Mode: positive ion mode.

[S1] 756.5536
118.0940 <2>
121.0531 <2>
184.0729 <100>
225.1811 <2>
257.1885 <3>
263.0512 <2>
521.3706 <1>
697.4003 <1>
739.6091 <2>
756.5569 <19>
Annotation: Lipid: PC 34:3 (C42H78NO8P, [M+H]+). Eluted at 9.1 min.
Annotated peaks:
m/z 756.5569 precursor
m/z 184.0729 C5H15NO4P+

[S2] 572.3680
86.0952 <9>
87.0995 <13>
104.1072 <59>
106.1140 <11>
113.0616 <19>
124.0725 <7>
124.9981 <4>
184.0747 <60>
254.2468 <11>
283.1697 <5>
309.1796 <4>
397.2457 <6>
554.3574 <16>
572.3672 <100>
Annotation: [M+H]+ of LPC 22:4, C30H54NO7P (rule-based lipid annotation). Eluted at 1.8 min.
Annotated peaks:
m/z 572.3672 precursor
m/z 554.3574 C30H53NO6P+ (H2O lost)
m/z 283.1697 C19H23O2+
m/z 254.2468 C16H32NO+
m/z 184.0747 C12H10NO+
m/z 104.1072 C5H14NO+
m/z 86.0952 C5H12N+

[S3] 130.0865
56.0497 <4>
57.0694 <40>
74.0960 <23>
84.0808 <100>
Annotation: Likely formula C6H11NO2 ([M+H]+, ion C6H12NO2+). Likely class: Carboxylic acids and derivatives. Confidence 1.00. Eluted at 15.4 min.
Annotated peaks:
m/z 84.0808 C5H10N+ (CH2O2 lost)
m/z 74.0960 C4H12N+ (C2O2 lost)
m/z 57.0694 C4H9+ (C2H3NO2 lost)
m/z 56.0497 C3H6N+ (C3H6O2 lost)

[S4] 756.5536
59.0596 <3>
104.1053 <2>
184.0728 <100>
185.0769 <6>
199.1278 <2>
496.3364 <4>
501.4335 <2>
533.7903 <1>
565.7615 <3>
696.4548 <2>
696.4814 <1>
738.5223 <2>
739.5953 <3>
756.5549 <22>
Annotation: Lipid: PC 34:3 (C42H78NO8P, [M+H]+). Eluted at 8.3 min.
Annotated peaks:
m/z 756.5549 precursor
m/z 496.3364 C24H51NO7P+
m/z 184.0728 C5H15NO4P+

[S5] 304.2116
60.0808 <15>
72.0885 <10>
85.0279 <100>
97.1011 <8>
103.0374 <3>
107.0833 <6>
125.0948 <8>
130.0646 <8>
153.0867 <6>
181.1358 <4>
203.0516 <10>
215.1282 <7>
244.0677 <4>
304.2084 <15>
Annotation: [M+H]+ of CAR 8:0;O, C15H29NO5 (rule-based lipid annotation). Eluted at 8.7 min.
Annotated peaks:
m/z 304.2084 precursor
m/z 215.1282 C11H19O4+ (C4H11NO lost)
m/z 130.0646 C9H8N+
m/z 125.0948 C8H13O+
m/z 97.1011 C7H13+
m/z 85.0279 C4H5O2+
m/z 60.0808 C3H10N+

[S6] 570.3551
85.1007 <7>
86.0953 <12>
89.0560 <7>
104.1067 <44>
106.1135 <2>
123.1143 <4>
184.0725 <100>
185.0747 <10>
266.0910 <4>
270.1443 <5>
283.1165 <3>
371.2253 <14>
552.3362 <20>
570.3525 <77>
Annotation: LPC 22:5, C30H52NO7P, [M+H]+; lysophosphatidylcholine by its class-specific fragments. Eluted at 4.1 min.
Annotated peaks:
m/z 570.3525 precursor
m/z 270.1443 C10H25NO5P+
m/z 184.0725 C5H15NO4P+
m/z 104.1067 C5H14NO+
m/z 86.0953 C5H12N+
m/z 85.1007 C6H13+

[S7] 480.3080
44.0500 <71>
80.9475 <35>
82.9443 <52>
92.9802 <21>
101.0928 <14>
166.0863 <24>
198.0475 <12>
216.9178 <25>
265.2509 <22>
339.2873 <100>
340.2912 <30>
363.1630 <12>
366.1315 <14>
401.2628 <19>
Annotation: lysophosphatidylethanolamine; LPE 18:1; C23H46NO7P; [M+H]+. Eluted at 15.3 min.
Annotated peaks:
m/z 401.2628 C18H42O7P+ (C5H5N lost)
m/z 339.2873 C21H39O3+
m/z 265.2509 C18H33O+
m/z 166.0863 C9H12NO2+
m/z 44.0500 C2H6N+

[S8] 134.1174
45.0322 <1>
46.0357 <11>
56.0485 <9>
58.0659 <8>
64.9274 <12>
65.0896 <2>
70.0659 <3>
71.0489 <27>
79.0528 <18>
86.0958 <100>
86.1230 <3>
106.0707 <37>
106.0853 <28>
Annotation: Likely formula C6H15NO2 ([M+H]+, ion C6H16NO2+). Confidence 0.95. Eluted at 30.9 min.
Annotated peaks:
m/z 106.0853 C4H12NO2+ (C2H4 lost)
m/z 86.0958 C5H12N+ (CH4O2 lost)
m/z 71.0489 C4H7O+ (C2H9NO lost)
m/z 58.0659 C3H8N+ (C3H8O2 lost)
m/z 56.0485 C3H6N+ (C3H10O2 lost)

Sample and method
Sample origin: Homo sapiens
Instrument: 6545 Q-TOF LC/MS
This injection: dose: 10 uL injection
Title: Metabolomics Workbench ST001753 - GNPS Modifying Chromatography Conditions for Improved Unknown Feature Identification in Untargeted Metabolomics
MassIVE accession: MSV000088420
